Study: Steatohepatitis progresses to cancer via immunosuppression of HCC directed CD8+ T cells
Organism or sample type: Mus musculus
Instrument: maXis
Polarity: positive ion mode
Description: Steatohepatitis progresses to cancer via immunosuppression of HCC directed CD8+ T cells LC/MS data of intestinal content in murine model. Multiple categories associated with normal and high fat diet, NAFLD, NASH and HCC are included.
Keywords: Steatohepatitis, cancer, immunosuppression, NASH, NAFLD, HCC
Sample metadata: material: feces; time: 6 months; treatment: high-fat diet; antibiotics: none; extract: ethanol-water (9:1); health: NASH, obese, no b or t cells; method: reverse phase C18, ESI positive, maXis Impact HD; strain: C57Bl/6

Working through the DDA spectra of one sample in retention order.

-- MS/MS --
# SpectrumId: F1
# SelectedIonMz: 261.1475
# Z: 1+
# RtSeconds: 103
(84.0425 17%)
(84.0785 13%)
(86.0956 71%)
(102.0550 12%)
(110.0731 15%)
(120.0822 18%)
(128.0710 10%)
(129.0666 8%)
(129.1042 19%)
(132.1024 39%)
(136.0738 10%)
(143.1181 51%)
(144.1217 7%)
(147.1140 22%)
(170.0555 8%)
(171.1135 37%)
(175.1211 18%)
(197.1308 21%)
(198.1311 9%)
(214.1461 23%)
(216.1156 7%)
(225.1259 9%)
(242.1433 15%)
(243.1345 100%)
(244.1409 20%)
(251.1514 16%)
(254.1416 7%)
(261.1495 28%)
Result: Ion C11H21N2O5+, likely [M+H]+ of C11H20N2O5; structure open. Class: Carboxylic acids and derivatives. Confidence 0.97.
Peak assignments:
- 243.1345 C11H19N2O4+ loss of H2O
- 225.1259 C11H17N2O3+ loss of 2 H2O
- 197.1308 C10H17N2O2+ loss of CH2O2 + H2O
- 171.1135 C8H15N2O2+ loss of C3H6O3
- 147.1140 C6H15N2O2+
- 143.1181 C7H15N2O+
- 132.1024 C6H14NO2+
- 129.1042 C6H13N2O+
- 129.0666 C5H9N2O2+
- 128.0710 C6H10NO2+
- 120.0822 C8H10N+
- 102.0550 C4H8NO2+
- 86.0956 C5H12N+
Structure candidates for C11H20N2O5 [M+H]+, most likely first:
- Glu-Leu, CC(C)CC(NC(=O)C(N)CCC(=O)O)C(=O)O, p=0.08
- glutamylisoleucine, CCC(C)C(NC(=O)C(N)CCC(=O)O)C(=O)O, p=0.06
- not listed, p=0.86

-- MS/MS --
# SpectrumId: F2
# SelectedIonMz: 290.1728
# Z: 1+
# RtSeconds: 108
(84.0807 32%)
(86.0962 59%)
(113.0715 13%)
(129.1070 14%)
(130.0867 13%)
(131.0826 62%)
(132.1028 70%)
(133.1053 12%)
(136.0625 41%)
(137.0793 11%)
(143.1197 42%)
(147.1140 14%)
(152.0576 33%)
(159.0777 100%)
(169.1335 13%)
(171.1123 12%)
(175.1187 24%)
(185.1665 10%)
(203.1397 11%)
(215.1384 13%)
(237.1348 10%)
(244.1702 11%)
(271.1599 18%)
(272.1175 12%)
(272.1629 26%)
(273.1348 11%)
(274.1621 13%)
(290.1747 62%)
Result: Ion C12H24N3O5+, likely [M+H]+ of C12H23N3O5; structure open. Confidence 0.92.
Peak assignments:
- 290.1747 C12H24N3O5+ (precursor)
- 272.1629 C12H22N3O4+ loss of H2O
- 215.1384 C10H19N2O3+ loss of C2H5NO2
- 203.1397 C9H19N2O3+ loss of C3H5NO2
- 185.1665 C10H21N2O+
- 171.1123 C8H15N2O2+
- 169.1335 C9H17N2O+
- 159.0777 C6H11N2O3+
- 152.0576 C4H10NO5+
- 147.1140 C6H15N2O2+
- 143.1197 C7H15N2O+
- 136.0625 C4H10NO4+
- 132.1028 C6H14NO2+
- 131.0826 C5H11N2O2+
- 130.0867 C6H12NO2+
- 113.0715 C5H9N2O+
- 86.0962 C5H12N+
- 84.0807 C5H10N+

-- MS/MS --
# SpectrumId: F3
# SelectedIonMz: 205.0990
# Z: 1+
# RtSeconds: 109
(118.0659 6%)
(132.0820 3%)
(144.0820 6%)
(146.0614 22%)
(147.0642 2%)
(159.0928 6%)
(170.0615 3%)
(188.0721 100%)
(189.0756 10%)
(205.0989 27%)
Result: Level 2: Tryptophan | C11H12N2O2 | [M+H]+ | NC(Cc1c[nH]c2ccccc12)C(=O)O Alternative with the same formula: O=C(O)CNCc1c[nH]c2ccccc12. Class: Organoheterocyclic compounds > Indoles and derivatives.
Peak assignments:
- 205.0989 C11H13N2O2+ (precursor)
- 188.0721 C11H10NO2+ loss of NH3
- 170.0615 C11H8NO+ loss of H2O + NH3
- 159.0928 C10H11N2+ loss of CH2O2
- 146.0614 C9H8NO+ loss of C2H5NO
- 144.0820 C10H10N+ loss of CH3NO2
- 132.0820 C9H10N+ loss of C2H3NO2
- 118.0659 C8H8N+ loss of C3H5NO2

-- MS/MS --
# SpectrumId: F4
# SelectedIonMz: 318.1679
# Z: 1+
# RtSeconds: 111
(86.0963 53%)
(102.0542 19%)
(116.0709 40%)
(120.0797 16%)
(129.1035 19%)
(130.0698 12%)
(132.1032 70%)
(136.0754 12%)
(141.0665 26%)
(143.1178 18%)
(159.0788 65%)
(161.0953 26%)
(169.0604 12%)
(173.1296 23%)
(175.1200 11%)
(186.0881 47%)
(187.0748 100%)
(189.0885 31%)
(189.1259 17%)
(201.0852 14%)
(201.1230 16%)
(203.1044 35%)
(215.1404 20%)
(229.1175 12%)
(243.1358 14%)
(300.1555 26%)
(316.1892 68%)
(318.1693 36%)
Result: Ion C13H24N3O6+, likely [M+H]+ of C13H23N3O6; structure open. Confidence 0.97.
Peak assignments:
- 318.1693 C13H24N3O6+ (precursor)
- 300.1555 C13H22N3O5+ loss of H2O
- 243.1358 C11H19N2O4+ loss of C2H5NO2
- 229.1175 C10H17N2O4+ loss of C3H7NO2
- 215.1404 C10H19N2O3+
- 203.1044 C8H15N2O4+
- 201.1230 C9H17N2O3+
- 189.1259 C8H17N2O3+
- 189.0885 C7H13N2O4+
- 186.0881 C7H12N3O3+
- 173.1296 C8H17N2O2+
- 169.0604 C7H9N2O3+
- 159.0788 C6H11N2O3+
- 143.1178 C7H15N2O+
- 141.0665 C6H9N2O2+
- 136.0754 C8H10NO+
- 132.1032 C6H14NO2+
- 129.1035 C6H13N2O+
- 116.0709 C5H10NO2+
- 102.0542 C4H8NO2+
- 86.0963 C5H12N+

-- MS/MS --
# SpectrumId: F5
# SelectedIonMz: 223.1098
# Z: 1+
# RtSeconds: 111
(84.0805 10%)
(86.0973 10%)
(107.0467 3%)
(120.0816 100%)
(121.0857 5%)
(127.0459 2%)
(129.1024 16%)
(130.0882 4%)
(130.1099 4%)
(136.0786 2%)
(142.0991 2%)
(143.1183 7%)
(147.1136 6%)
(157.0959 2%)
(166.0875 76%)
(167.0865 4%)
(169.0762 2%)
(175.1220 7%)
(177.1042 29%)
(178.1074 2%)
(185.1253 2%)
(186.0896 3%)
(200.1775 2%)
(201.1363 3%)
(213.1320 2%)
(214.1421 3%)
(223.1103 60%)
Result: Tentative: Glycyl-L-phenylalanine (C11H14N2O3, [M+H]+), NCC(=O)NC(Cc1ccccc1)C(=O)O, or a close isomer. Belongs to Organic acids and derivatives > Carboxylic acids and derivatives.
Peak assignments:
- 223.1103 C11H15N2O3+ (precursor)
- 177.1042 C10H13N2O+ loss of CH2O2
- 166.0875 C9H12NO2+ loss of C2H3NO
- 120.0816 C8H10N+

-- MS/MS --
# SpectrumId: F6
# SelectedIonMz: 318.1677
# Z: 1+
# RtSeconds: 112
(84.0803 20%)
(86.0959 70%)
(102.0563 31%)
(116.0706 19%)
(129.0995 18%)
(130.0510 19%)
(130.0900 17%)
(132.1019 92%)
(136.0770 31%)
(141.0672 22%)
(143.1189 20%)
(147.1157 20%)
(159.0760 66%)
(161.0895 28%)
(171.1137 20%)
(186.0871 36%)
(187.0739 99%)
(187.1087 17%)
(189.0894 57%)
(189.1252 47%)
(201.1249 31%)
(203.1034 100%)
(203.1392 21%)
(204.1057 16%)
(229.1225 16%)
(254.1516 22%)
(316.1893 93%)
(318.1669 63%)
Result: Ion C13H24N3O6+, likely [M+H]+ of C13H23N3O6; structure open. Confidence 0.95.
Peak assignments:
- 318.1669 C13H24N3O6+ (precursor)
- 254.1516 C12H20N3O3+ loss of CH2O2 + H2O
- 203.1392 C9H19N2O3+
- 203.1034 C8H15N2O4+
- 201.1249 C9H17N2O3+
- 189.1252 C8H17N2O3+
- 189.0894 C7H13N2O4+
- 187.1087 C8H15N2O3+
- 187.0739 C7H11N2O4+
- 186.0871 C7H12N3O3+
- 171.1137 C8H15N2O2+
- 159.0760 C6H11N2O3+
- 143.1189 C7H15N2O+
- 141.0672 C6H9N2O2+
- 136.0770 C8H10NO+
- 132.1019 C6H14NO2+
- 130.0510 C5H8NO3+
- 116.0706 C5H10NO2+
- 102.0563 C4H8NO2+
- 86.0959 C5H12N+
- 84.0803 C5H10N+

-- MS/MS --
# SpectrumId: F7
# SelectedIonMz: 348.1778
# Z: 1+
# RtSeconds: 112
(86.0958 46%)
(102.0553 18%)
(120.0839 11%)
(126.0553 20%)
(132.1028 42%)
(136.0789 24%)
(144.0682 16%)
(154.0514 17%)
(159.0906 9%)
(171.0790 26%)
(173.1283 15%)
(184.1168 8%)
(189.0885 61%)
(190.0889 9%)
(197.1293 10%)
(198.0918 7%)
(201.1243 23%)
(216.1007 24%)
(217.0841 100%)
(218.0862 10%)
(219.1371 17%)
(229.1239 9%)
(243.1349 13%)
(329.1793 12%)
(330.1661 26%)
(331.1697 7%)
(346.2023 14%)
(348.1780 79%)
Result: Ion C14H26N3O7+, likely [M+H]+ of C14H25N3O7; structure open. Confidence 0.97.
Peak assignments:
- 348.1780 C14H26N3O7+ (precursor)
- 330.1661 C14H24N3O6+ loss of H2O
- 243.1349 C11H19N2O4+
- 217.0841 C8H13N2O5+
- 201.1243 C9H17N2O3+
- 198.0918 C13H12NO+
- 197.1293 C10H17N2O2+
- 189.0885 C7H13N2O4+
- 173.1283 C8H17N2O2+
- 154.0514 C7H8NO3+
- 132.1028 C6H14NO2+
- 126.0553 C6H8NO2+
- 102.0553 C4H8NO2+
- 86.0958 C5H12N+

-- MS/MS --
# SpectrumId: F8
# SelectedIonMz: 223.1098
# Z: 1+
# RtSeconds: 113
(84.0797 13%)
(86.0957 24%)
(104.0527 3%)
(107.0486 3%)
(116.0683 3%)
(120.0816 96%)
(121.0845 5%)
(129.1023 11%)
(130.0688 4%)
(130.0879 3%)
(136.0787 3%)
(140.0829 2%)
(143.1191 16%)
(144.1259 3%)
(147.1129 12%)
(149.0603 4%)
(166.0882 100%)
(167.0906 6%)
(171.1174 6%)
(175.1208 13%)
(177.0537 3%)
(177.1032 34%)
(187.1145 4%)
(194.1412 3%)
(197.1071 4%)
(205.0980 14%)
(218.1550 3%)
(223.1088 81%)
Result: Tentative: Glycyl-L-phenylalanine (C11H14N2O3, [M+H]+), NCC(=O)NC(Cc1ccccc1)C(=O)O, or a close isomer. Compound class: Carboxylic acids and derivatives.
Peak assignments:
- 223.1088 C11H15N2O3+ (precursor)
- 205.0980 C11H13N2O2+ loss of H2O
- 177.1032 C10H13N2O+ loss of CH2O2
- 166.0882 C9H12NO2+ loss of C2H3NO
- 149.0603 C9H9O2+ loss of C2H6N2O
- 120.0816 C8H10N+

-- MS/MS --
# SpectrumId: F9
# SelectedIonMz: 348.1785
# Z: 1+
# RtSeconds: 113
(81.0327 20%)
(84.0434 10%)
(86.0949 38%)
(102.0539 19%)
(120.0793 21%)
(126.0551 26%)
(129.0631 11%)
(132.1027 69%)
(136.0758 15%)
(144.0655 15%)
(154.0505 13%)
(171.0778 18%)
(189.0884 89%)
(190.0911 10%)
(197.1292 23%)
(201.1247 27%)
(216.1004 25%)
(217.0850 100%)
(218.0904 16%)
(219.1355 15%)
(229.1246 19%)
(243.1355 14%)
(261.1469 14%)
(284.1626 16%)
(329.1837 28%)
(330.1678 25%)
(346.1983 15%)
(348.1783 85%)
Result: Ion C14H26N3O7+, likely [M+H]+ of C14H25N3O7; structure open. Confidence 0.97.
Peak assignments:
- 348.1783 C14H26N3O7+ (precursor)
- 330.1678 C14H24N3O6+ loss of H2O
- 284.1626 C13H22N3O4+ loss of CH2O2 + H2O
- 261.1469 C11H21N2O5+ loss of C3H5NO2
- 243.1355 C11H19N2O4+
- 219.1355 C9H19N2O4+
- 201.1247 C9H17N2O3+
- 197.1292 C10H17N2O2+
- 189.0884 C7H13N2O4+
- 171.0778 C7H11N2O3+
- 154.0505 C7H8NO3+
- 144.0655 C6H10NO3+
- 136.0758 C8H10NO+
- 132.1027 C6H14NO2+
- 126.0551 C6H8NO2+
- 84.0434 C4H6NO+

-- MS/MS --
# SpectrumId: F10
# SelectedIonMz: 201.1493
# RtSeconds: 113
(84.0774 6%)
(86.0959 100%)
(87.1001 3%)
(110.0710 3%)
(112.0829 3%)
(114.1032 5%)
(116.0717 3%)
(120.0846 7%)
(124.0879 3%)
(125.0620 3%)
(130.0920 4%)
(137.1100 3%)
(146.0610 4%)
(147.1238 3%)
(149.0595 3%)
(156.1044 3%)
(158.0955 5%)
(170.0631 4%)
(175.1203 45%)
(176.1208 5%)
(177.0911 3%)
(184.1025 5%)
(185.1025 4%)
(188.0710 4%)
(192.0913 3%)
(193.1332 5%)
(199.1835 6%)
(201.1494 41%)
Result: Unassigned.

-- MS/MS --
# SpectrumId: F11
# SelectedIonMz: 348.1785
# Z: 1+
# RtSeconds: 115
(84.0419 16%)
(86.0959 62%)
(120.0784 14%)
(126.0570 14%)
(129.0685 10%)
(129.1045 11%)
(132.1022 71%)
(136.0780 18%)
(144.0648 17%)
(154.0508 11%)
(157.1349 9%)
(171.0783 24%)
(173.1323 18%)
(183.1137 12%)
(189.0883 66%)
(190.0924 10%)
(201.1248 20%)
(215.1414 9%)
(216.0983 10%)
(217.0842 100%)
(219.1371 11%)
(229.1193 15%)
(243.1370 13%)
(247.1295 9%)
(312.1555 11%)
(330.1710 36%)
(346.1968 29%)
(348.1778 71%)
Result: Ion C14H26N3O7+, likely [M+H]+ of C14H25N3O7; structure open. Confidence 0.97.
Peak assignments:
- 348.1778 C14H26N3O7+ (precursor)
- 312.1555 C14H22N3O5+ loss of 2 H2O
- 247.1295 C10H19N2O5+
- 243.1370 C11H19N2O4+
- 229.1193 C10H17N2O4+
- 217.0842 C8H13N2O5+
- 216.0983 C8H14N3O4+
- 215.1414 C10H19N2O3+
- 201.1248 C9H17N2O3+
- 189.0883 C7H13N2O4+
- 183.1137 C9H15N2O2+
- 173.1323 C13H17+
- 171.0783 C7H11N2O3+
- 157.1349 C8H17N2O+
- 154.0508 C7H8NO3+
- 144.0648 C6H10NO3+
- 132.1022 C6H14NO2+
- 129.1045 C6H13N2O+
- 126.0570 C6H8NO2+
- 120.0784 C3H10N3O2+
- 86.0959 C5H12N+

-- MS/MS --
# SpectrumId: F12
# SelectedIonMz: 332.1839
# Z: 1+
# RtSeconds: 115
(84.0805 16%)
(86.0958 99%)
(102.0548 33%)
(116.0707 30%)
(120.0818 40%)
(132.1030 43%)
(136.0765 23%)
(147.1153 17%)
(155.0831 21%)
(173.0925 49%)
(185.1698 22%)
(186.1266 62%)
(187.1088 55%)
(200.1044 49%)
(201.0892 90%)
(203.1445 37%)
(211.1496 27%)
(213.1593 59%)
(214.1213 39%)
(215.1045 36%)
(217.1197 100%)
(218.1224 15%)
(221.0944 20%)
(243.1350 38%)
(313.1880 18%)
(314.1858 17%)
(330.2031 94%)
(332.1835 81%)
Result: Ion C14H26N3O6+, likely [M+H]+ of C14H25N3O6; structure open. Confidence 0.95.
Peak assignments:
- 332.1835 C14H26N3O6+ (precursor)
- 243.1350 C11H19N2O4+ loss of C3H7NO2
- 221.0944 C11H13N2O3+
- 217.1197 C9H17N2O4+
- 215.1045 C9H15N2O4+
- 213.1593 C11H21N2O2+
- 201.0892 C8H13N2O4+
- 200.1044 C8H14N3O3+
- 187.1088 C8H15N2O3+
- 173.0925 C7H13N2O3+
- 155.0831 C7H11N2O2+
- 136.0765 C8H10NO+
- 132.1030 C6H14NO2+
- 120.0818 C8H10N+
- 116.0707 C5H10NO2+
- 102.0548 C4H8NO2+
- 86.0958 C5H12N+
- 84.0805 C5H10N+
Structure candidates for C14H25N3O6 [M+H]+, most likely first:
- Glu-Ala-Leu, CC(C)CC(NC(=O)C(C)NC(=O)C(N)CCC(=O)O)C(=O)O, p=0.07
- Glu-Ala-Ile, CCC(C)C(NC(=O)C(C)NC(=O)C(N)CCC(=O)O)C(=O)O, p=0.04
- not listed, p=0.89
